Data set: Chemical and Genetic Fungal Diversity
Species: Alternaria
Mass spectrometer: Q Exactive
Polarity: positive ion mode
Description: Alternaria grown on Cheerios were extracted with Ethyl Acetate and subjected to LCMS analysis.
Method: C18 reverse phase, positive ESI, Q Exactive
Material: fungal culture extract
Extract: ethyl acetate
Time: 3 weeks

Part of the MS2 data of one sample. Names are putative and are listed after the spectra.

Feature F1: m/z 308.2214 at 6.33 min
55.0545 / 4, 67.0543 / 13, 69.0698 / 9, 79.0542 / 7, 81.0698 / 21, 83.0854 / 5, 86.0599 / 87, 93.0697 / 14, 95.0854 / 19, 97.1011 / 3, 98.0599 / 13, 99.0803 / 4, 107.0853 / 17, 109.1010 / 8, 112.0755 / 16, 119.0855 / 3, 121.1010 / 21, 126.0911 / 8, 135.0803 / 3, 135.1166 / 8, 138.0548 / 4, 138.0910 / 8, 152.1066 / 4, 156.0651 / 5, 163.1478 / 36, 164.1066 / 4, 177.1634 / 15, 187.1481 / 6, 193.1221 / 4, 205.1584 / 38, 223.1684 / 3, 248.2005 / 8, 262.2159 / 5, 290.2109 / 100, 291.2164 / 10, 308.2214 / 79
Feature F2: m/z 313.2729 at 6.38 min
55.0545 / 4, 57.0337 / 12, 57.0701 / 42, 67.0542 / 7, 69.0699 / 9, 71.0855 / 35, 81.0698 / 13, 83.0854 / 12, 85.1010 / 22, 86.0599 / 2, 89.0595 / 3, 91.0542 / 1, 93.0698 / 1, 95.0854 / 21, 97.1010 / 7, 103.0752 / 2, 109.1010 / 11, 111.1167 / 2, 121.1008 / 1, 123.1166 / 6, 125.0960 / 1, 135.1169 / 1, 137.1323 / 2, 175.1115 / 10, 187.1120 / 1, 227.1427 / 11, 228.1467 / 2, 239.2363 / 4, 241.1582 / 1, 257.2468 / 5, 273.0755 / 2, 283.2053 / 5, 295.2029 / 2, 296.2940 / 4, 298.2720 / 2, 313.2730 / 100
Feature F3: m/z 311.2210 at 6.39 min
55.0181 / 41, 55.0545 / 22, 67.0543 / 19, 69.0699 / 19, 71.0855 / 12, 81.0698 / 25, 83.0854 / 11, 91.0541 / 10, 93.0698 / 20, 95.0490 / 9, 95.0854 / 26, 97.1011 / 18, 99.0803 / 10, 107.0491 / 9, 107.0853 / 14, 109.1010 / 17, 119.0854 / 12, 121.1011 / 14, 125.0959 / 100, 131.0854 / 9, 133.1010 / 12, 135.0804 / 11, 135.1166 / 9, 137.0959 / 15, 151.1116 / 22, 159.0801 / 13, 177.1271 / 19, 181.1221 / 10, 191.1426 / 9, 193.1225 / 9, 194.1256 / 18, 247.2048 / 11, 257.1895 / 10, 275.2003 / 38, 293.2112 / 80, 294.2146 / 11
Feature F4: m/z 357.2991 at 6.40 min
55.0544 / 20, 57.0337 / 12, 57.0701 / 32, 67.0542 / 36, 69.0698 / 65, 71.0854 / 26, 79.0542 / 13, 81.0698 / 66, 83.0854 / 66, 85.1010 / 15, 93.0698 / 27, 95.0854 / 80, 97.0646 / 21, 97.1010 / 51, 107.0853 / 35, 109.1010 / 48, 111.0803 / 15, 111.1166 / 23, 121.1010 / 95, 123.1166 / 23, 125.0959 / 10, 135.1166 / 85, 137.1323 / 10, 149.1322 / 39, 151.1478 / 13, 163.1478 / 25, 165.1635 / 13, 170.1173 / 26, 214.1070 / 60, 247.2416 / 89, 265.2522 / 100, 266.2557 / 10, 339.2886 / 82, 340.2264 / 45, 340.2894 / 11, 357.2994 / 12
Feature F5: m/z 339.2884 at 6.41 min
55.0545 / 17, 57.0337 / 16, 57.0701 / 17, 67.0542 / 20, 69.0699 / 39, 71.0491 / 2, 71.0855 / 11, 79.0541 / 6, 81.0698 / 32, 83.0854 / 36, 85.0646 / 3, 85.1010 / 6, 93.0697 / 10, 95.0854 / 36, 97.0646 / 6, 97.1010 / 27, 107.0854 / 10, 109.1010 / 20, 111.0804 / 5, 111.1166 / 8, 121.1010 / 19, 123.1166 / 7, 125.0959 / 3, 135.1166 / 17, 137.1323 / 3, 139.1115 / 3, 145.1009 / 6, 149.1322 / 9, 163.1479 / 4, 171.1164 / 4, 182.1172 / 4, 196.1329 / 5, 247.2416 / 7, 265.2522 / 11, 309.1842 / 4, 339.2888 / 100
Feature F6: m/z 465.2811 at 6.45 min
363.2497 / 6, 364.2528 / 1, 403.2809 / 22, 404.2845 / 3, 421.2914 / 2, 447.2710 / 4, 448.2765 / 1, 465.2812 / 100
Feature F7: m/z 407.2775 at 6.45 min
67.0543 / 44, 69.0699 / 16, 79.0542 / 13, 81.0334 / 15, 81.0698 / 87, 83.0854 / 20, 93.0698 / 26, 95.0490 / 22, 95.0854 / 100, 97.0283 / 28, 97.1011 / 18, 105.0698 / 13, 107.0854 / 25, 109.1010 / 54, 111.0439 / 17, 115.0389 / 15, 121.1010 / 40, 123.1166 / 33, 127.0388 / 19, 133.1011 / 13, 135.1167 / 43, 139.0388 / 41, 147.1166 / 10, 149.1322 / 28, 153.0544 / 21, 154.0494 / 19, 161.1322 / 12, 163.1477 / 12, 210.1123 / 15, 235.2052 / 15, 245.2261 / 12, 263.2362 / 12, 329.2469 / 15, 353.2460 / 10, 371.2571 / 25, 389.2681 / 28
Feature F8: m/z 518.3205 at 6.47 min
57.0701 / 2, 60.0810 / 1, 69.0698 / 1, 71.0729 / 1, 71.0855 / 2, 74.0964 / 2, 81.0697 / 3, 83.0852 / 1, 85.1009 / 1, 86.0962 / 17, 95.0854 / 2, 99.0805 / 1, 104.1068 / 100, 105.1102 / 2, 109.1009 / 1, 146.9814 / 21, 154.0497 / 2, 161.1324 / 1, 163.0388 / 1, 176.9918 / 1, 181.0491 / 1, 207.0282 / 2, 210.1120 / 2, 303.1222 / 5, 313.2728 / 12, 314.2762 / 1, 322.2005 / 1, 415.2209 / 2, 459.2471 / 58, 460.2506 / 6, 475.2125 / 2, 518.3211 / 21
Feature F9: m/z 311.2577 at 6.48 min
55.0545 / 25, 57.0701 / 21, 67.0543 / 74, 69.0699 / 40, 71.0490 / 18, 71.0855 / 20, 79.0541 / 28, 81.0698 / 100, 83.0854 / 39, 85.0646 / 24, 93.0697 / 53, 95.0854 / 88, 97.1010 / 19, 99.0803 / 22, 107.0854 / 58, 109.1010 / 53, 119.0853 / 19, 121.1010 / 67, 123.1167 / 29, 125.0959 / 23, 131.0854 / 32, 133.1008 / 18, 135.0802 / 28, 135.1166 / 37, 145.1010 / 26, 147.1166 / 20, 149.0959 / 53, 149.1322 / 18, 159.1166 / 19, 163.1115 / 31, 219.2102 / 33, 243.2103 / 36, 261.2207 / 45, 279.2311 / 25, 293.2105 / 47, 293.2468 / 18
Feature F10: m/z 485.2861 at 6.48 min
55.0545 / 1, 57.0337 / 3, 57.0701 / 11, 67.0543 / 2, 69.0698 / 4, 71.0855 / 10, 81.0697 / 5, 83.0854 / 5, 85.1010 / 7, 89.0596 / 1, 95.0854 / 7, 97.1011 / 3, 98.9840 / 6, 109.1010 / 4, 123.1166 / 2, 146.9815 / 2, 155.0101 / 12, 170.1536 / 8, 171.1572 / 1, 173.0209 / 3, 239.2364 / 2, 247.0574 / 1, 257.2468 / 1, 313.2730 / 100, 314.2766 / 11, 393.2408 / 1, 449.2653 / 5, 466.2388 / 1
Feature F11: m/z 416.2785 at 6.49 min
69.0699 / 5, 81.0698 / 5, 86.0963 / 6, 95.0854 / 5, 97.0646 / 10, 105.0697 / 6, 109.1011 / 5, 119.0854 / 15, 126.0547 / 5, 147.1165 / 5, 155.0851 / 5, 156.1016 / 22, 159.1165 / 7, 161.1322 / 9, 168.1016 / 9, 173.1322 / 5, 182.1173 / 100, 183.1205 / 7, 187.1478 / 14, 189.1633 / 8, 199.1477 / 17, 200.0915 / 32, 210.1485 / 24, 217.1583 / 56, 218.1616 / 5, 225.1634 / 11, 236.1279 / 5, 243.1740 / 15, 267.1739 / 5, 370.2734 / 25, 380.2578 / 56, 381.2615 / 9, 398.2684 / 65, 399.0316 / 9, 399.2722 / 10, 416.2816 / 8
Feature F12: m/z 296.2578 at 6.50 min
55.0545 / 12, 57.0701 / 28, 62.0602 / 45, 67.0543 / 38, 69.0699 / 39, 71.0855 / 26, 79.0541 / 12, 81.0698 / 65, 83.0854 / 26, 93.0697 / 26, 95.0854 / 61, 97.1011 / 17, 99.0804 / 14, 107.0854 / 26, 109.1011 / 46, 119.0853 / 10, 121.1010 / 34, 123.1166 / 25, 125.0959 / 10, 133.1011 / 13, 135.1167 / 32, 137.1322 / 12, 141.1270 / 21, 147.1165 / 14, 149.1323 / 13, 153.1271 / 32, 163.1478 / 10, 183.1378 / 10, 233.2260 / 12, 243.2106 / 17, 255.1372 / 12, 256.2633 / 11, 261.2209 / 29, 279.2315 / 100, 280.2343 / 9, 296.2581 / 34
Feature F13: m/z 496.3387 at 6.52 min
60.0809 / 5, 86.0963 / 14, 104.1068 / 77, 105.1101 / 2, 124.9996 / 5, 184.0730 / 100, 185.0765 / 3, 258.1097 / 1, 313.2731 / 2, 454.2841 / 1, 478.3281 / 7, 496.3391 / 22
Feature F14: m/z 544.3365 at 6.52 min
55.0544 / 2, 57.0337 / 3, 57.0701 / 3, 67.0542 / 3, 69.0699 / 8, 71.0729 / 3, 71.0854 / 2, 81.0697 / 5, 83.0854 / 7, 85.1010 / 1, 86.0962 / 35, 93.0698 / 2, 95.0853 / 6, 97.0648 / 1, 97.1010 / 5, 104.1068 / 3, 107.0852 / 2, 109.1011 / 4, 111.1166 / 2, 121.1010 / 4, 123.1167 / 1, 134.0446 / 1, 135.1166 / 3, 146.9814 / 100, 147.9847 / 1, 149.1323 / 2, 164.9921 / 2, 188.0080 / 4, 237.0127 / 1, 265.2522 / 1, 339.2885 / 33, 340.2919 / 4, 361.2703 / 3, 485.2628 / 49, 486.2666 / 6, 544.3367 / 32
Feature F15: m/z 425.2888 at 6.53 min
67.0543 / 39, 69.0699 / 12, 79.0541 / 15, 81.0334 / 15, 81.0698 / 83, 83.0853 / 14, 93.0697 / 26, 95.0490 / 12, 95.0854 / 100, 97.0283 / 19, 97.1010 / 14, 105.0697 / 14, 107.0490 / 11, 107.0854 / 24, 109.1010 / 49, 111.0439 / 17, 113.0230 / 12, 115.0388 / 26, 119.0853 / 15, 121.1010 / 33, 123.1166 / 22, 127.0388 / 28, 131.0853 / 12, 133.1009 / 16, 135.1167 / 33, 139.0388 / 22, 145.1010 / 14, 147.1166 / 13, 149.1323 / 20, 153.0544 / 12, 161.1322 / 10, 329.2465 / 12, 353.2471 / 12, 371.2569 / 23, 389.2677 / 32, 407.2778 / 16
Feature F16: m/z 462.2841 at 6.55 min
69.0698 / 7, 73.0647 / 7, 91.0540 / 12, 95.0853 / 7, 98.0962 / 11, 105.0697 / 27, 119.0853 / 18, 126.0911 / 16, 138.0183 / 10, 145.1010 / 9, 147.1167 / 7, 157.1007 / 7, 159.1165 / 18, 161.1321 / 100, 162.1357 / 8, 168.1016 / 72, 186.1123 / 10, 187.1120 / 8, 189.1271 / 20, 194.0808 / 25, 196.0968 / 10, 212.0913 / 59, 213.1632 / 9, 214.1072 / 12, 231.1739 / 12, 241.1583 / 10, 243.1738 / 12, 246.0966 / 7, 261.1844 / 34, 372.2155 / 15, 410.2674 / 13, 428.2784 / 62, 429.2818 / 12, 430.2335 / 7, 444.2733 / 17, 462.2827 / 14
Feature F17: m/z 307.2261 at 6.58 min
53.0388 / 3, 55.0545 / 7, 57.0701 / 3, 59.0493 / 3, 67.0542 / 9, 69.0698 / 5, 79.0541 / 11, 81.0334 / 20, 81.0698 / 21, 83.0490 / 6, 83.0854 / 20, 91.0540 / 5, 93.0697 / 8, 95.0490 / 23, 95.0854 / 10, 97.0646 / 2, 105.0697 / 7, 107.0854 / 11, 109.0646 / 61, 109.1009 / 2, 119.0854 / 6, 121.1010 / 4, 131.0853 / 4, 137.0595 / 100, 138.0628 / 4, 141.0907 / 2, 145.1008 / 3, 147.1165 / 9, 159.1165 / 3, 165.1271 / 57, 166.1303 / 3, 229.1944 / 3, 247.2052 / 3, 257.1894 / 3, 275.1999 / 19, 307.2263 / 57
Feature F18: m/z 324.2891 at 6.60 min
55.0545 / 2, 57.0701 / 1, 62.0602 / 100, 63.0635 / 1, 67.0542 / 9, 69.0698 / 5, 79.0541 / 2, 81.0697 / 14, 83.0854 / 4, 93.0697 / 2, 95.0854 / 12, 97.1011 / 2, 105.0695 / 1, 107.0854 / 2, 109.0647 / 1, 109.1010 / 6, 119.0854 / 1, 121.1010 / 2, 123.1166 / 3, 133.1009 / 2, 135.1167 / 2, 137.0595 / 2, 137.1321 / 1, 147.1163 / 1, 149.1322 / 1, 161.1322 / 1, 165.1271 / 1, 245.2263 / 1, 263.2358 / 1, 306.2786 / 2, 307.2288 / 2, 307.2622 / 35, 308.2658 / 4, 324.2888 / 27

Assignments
F1 (308.2214): Composition C18H30NO3+; not identified further. Confidence 1.00.
Fragment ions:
  55.0545 C4H7+
  67.0543 C5H7+
  69.0698 C5H9+
  79.0542 C6H7+
  81.0698 C6H9+
  83.0854 C6H11+
  86.0599 C4H8NO+
  93.0697 C7H9+
  95.0854 C7H11+
  98.0599 C5H8NO+
  99.0803 C6H11O+
  107.0853 C8H11+
  109.1010 C8H13+
  112.0755 C6H10NO+
  126.0911 C7H12NO+
  135.1166 C10H15+
  138.0910 C8H12NO+
  152.1066 C9H14NO+
  156.0651 C7H10NO3+
  163.1478 C12H19+
  177.1634 C13H21+
  187.1481 C14H19+
  205.1584 C14H21O+
  248.2005 C16H26NO+ (loss of C2H4O2)
  262.2159 C17H28NO+ (loss of CH2O2)
  290.2109 C18H28NO2+ (loss of H2O)
  308.2214 precursor
F2 (313.2729): Composition C19H37O3+; not identified further.
Fragment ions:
  55.0545 C4H7+
  57.0337 C3H5O+
  57.0701 C4H9+
  67.0542 C5H7+
  69.0699 C5H9+
  71.0855 C5H11+
  81.0698 C6H9+
  83.0854 C6H11+
  85.1010 C6H13+
  95.0854 C7H11+
  97.1010 C7H13+
  103.0752 C5H11O2+
  109.1010 C8H13+
  111.1167 C8H15+
  123.1166 C9H15+
  137.1323 C10H17+
  239.2363 C16H31O+ (loss of C3H6O2)
  257.2468 C16H33O2+ (loss of C3H4O)
  313.2730 precursor
F3 (311.2210): Composition C18H31O4+; not identified further.
Fragment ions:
  55.0181 C3H3O+
  55.0545 C4H7+
  67.0543 C5H7+
  69.0699 C5H9+
  71.0855 C5H11+
  81.0698 C6H9+
  83.0854 C6H11+
  91.0541 C7H7+
  93.0698 C7H9+
  95.0490 C6H7O+
  95.0854 C7H11+
  97.1011 C7H13+
  99.0803 C6H11O+
  107.0491 C7H7O+
  107.0853 C8H11+
  109.1010 C8H13+
  119.0854 C9H11+
  125.0959 C8H13O+
  131.0854 C10H11+
  133.1010 C10H13+
  135.0804 C9H11O+
  135.1166 C10H15+
  137.0959 C9H13O+
  151.1116 C10H15O+
  159.0801 C11H11O+
  177.1271 C12H17O+
  181.1221 C11H17O2+
  191.1426 C13H19O+
  193.1225 C12H17O2+
  247.2048 C17H27O+ (loss of CH2O2 + H2O)
  257.1895 C18H25O+ (loss of 3 H2O)
  275.2003 C18H27O2+ (loss of 2 H2O)
  293.2112 C18H29O3+ (loss of H2O)
F4 (357.2991): Lipid MG 18:1 (C21H40O4, [M+H]+), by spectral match. Double-bond position and branching are not determined.
Fragment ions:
  55.0544 C4H7+
  57.0337 C3H5O+
  57.0701 C4H9+
  67.0542 C5H7+
  69.0698 C5H9+
  71.0854 C5H11+
  79.0542 C6H7+
  81.0698 C6H9+
  83.0854 C6H11+
  85.1010 C6H13+
  93.0698 C7H9+
  95.0854 C7H11+
  97.0646 C6H9O+
  97.1010 C7H13+
  107.0853 C8H11+
  109.1010 C8H13+
  111.0803 C7H11O+
  111.1166 C8H15+
  123.1166 C9H15+
  125.0959 C8H13O+
  135.1166 C10H15+
  137.1323 C10H17+
  149.1322 C11H17+
  151.1478 C11H19+
  163.1478 C12H19+
  165.1635 C12H21+
  247.2416 C18H31+
  265.2522 C18H33O+ (loss of C3H8O3)
  339.2886 C21H39O3+ (loss of H2O)
  357.2994 precursor
F5 (339.2884): Composition C21H39O3+; not identified further.
Fragment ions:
  55.0545 C4H7+
  57.0337 C3H5O+
  57.0701 C4H9+
  67.0542 C5H7+
  69.0699 C5H9+
  71.0491 C4H7O+
  71.0855 C5H11+
  79.0541 C6H7+
  81.0698 C6H9+
  83.0854 C6H11+
  85.0646 C5H9O+
  85.1010 C6H13+
  93.0697 C7H9+
  95.0854 C7H11+
  97.0646 C6H9O+
  97.1010 C7H13+
  107.0854 C8H11+
  109.1010 C8H13+
  111.0804 C7H11O+
  111.1166 C8H15+
  123.1166 C9H15+
  125.0959 C8H13O+
  135.1166 C10H15+
  137.1323 C10H17+
  139.1115 C9H15O+
  145.1009 C11H13+
  149.1322 C11H17+
  163.1479 C12H19+
  171.1164 C13H15+
  247.2416 C18H31+ (loss of C3H8O3)
  265.2522 C18H33O+ (loss of C3H6O2)
  339.2888 precursor
F6 (465.2811): Ion C24H42NaO7+, likely [M+Na]+ of C24H42O7; structure open. Confidence 0.99.
Fragment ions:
  363.2497 C20H36NaO4+
  403.2809 C23H40NaO4+ (loss of CH2O3)
  421.2914 C23H42NaO5+ (loss of CO2)
  447.2710 C24H40NaO6+ (loss of H2O)
  465.2812 precursor
F7 (407.2775): Best ion formula, uncertain: C24H39O5+.
Fragment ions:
  67.0543 C5H7+
  69.0699 C5H9+
  79.0542 C6H7+
  81.0334 C5H5O+
  81.0698 C6H9+
  83.0854 C6H11+
  93.0698 C7H9+
  95.0490 C6H7O+
  95.0854 C7H11+
  97.0283 C5H5O2+
  97.1011 C7H13+
  105.0698 C8H9+
  107.0854 C8H11+
  109.1010 C8H13+
  111.0439 C6H7O2+
  115.0389 C5H7O3+
  123.1166 C9H15+
  127.0388 C6H7O3+
  133.1011 C10H13+
  135.1167 C10H15+
  139.0388 C7H7O3+
  147.1166 C11H15+
  149.1322 C11H17+
  153.0544 C8H9O3+
  161.1322 C12H17+
  163.1477 C12H19+
  235.2052 C16H27O+
  245.2261 C18H29+
  263.2362 C18H31O+
  329.2469 C22H33O2+ (loss of C2H6O3)
  353.2460 C24H33O2+ (loss of 3 H2O)
  371.2571 C24H35O3+ (loss of 2 H2O)
  389.2681 C24H37O4+ (loss of H2O)
F8 (518.3205): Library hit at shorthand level: LPC 16:0 | C24H50NO7P | [M+Na]+.
Fragment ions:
  57.0701 C4H9+
  60.0810 C3H10N+
  69.0698 C5H9+
  71.0855 C5H11+
  81.0697 C6H9+
  83.0852 C6H11+
  85.1009 C6H13+
  86.0962 C5H12N+
  95.0854 C7H11+
  104.1068 C5H14NO+
  109.1009 C8H13+
  146.9814 C2H5NaO4P+
  176.9918 C3H7NaO5P+
  313.2728 C19H37O3+
  415.2209 C19H37NaO6P+
  459.2471 C21H41NaO7P+ (loss of C3H9N)
  518.3211 precursor
F9 (311.2577): Composition C19H35O3+; not identified further. Confidence 1.00.
Fragment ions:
  55.0545 C4H7+
  57.0701 C4H9+
  67.0543 C5H7+
  69.0699 C5H9+
  71.0490 C4H7O+
  71.0855 C5H11+
  79.0541 C6H7+
  81.0698 C6H9+
  83.0854 C6H11+
  85.0646 C5H9O+
  93.0697 C7H9+
  95.0854 C7H11+
  97.1010 C7H13+
  99.0803 C6H11O+
  107.0854 C8H11+
  109.1010 C8H13+
  119.0853 C9H11+
  123.1167 C9H15+
  125.0959 C8H13O+
  131.0854 C10H11+
  133.1008 C10H13+
  135.0802 C9H11O+
  135.1166 C10H15+
  145.1010 C11H13+
  147.1166 C11H15+
  149.0959 C10H13O+
  149.1322 C11H17+
  159.1166 C12H15+
  163.1115 C11H15O+
  219.2102 C16H27+ (loss of C3H8O3)
  243.2103 C18H27+ (loss of CH8O3)
  261.2207 C18H29O+ (loss of CH6O2)
  279.2311 C18H31O2+ (loss of CH4O)
  293.2468 C19H33O2+ (loss of H2O)
F10 (485.2861): [M+H]+ of C22H45O9P. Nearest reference: LPG 16:0; the fit is partial.
Fragment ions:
  109.1010 C8H13+
  155.0101 C3H8O5P+
  173.0209 C3H10O6P+
  239.2364 C16H31O+
  247.0574 C6H16O8P+
  257.2468 C16H33O2+
  313.2730 C19H37O3+
  449.2653 C22H42O7P+ (loss of 2 H2O)
F11 (416.2785): Composition C25H38NO4+; not identified further.
Fragment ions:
  69.0699 C5H9+
  81.0698 C6H9+
  86.0963 C5H12N+
  95.0854 C7H11+
  97.0646 C6H9O+
  105.0697 C8H9+
  109.1011 C8H13+
  119.0854 C9H11+
  126.0547 C6H8NO2+
  147.1165 C11H15+
  155.0851 C12H11+
  156.1016 C8H14NO2+
  159.1165 C12H15+
  161.1322 C12H17+
  168.1016 C9H14NO2+
  173.1322 C13H17+
  182.1173 C10H16NO2+
  187.1478 C14H19+
  189.1633 C14H21+
  199.1477 C15H19+
  200.0915 C9H14NO4+
  210.1485 C12H20NO2+
  217.1583 C15H21O+
  225.1634 C17H21+
  236.1279 C13H18NO3+
  243.1740 C17H23O+
  267.1739 C19H23O+
  370.2734 C24H36NO2+ (loss of CH2O2)
  380.2578 C25H34NO2+ (loss of 2 H2O)
  398.2684 C25H36NO3+ (loss of H2O)
  416.2816 precursor
F12 (296.2578): [M+H]+ of NAE 16:2, C18H33NO2 (rule-based lipid annotation).
Fragment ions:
  55.0545 C4H7+
  57.0701 C4H9+
  62.0602 C2H8NO+
  67.0543 C5H7+
  69.0699 C5H9+
  71.0855 C5H11+
  79.0541 C6H7+
  81.0698 C6H9+
  83.0854 C6H11+
  93.0697 C7H9+
  95.0854 C7H11+
  97.1011 C7H13+
  99.0804 C6H11O+
  107.0854 C8H11+
  109.1011 C8H13+
  119.0853 C9H11+
  123.1166 C9H15+
  125.0959 C8H13O+
  133.1011 C10H13+
  135.1167 C10H15+
  137.1322 C10H17+
  141.1270 C9H17O+
  147.1165 C11H15+
  149.1323 C11H17+
  153.1271 C10H17O+
  163.1478 C12H19+
  183.1378 C11H19O2+
  233.2260 C17H29+ (loss of CH5NO2)
  243.2106 C18H27+ (loss of 2 H2O + NH3)
  261.2209 C18H29O+ (loss of H2O + NH3)
  279.2315 C18H31O2+ (loss of NH3)
  296.2581 precursor
F13 (496.3387): Lipid: LPC 16:0 (C24H50NO7P, [M+H]+).
Fragment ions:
  60.0809 C3H10N+
  86.0963 C5H12N+
  104.1068 C5H14NO+
  124.9996 C2H6O4P+
  184.0730 C5H15NO4P+
  478.3281 C24H49NO6P+ (loss of H2O)
  496.3391 precursor
F14 (544.3365): [M+Na]+ of LPC 18:1, C26H52NO7P. Confidence 0.91.
Fragment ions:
  69.0699 C5H9+
  81.0697 C6H9+
  83.0854 C6H11+
  86.0962 C5H12N+
  95.0853 C7H11+
  97.1010 C7H13+
  146.9814 C2H5NaO4P+
  339.2885 C21H39O3+
  485.2628 C23H43NaO7P+ (loss of C3H9N)
  544.3367 precursor
F15 (425.2888): Best ion formula, uncertain: C24H41O6+.
Fragment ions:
  67.0543 C5H7+
  69.0699 C5H9+
  79.0541 C6H7+
  81.0334 C5H5O+
  81.0698 C6H9+
  83.0853 C6H11+
  93.0697 C7H9+
  95.0490 C6H7O+
  95.0854 C7H11+
  97.0283 C5H5O2+
  97.1010 C7H13+
  105.0697 C8H9+
  107.0490 C7H7O+
  107.0854 C8H11+
  109.1010 C8H13+
  111.0439 C6H7O2+
  113.0230 C5H5O3+
  115.0388 C5H7O3+
  119.0853 C9H11+
  123.1166 C9H15+
  127.0388 C6H7O3+
  131.0853 C10H11+
  133.1009 C10H13+
  135.1167 C10H15+
  139.0388 C7H7O3+
  145.1010 C11H13+
  147.1166 C11H15+
  149.1323 C11H17+
  153.0544 C8H9O3+
  161.1322 C12H17+
  329.2465 C22H33O2+ (loss of C2H8O4)
  353.2471 C24H33O2+ (loss of H8O4)
  371.2569 C24H35O3+ (loss of 3 H2O)
  389.2677 C24H37O4+ (loss of 2 H2O)
  407.2778 C24H39O5+ (loss of H2O)
F16 (462.2841): Composition C26H40NO6+; not identified further. Confidence 0.98.
Fragment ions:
  69.0698 C5H9+
  73.0647 C4H9O+
  91.0540 C7H7+
  95.0853 C7H11+
  98.0962 C6H12N+
  105.0697 C8H9+
  119.0853 C9H11+
  126.0911 C7H12NO+
  138.0183 C6H4NO3+
  145.1010 C11H13+
  147.1167 C11H15+
  157.1007 C12H13+
  159.1165 C12H15+
  161.1321 C12H17+
  168.1016 C9H14NO2+
  186.1123 C9H16NO3+
  187.1120 C13H15O+
  189.1271 C13H17O+
  194.0808 C10H12NO3+
  196.0968 C10H14NO3+
  212.0913 C10H14NO4+
  213.1632 C16H21+
  214.1072 C10H16NO4+
  231.1739 C16H23O+
  241.1583 C17H21O+
  243.1738 C17H23O+
  246.0966 C10H16NO6+
  261.1844 C17H25O2+
  372.2155 C22H30NO4+ (loss of C4H10O2)
  444.2733 C26H38NO5+ (loss of H2O)
  462.2827 precursor
F17 (307.2261): Composition C19H31O3+; not identified further. Confidence 1.00.
Fragment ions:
  55.0545 C4H7+
  67.0542 C5H7+
  69.0698 C5H9+
  79.0541 C6H7+
  81.0334 C5H5O+
  81.0698 C6H9+
  83.0490 C5H7O+
  83.0854 C6H11+
  91.0540 C7H7+
  93.0697 C7H9+
  95.0490 C6H7O+
  95.0854 C7H11+
  105.0697 C8H9+
  107.0854 C8H11+
  109.0646 C7H9O+
  119.0854 C9H11+
  137.0595 C8H9O2+
  147.1165 C11H15+
  165.1271 C11H17O+
  275.1999 C18H27O2+ (loss of CH4O)
  307.2263 precursor
F18 (324.2891): [M+H]+ of NAE 18:2, C20H37NO2.
Fragment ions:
  62.0602 C2H8NO+
  67.0542 C5H7+
  69.0698 C5H9+
  81.0697 C6H9+
  95.0854 C7H11+
  109.1010 C8H13+
  307.2622 C20H35O2+ (loss of NH3)
  324.2888 precursor
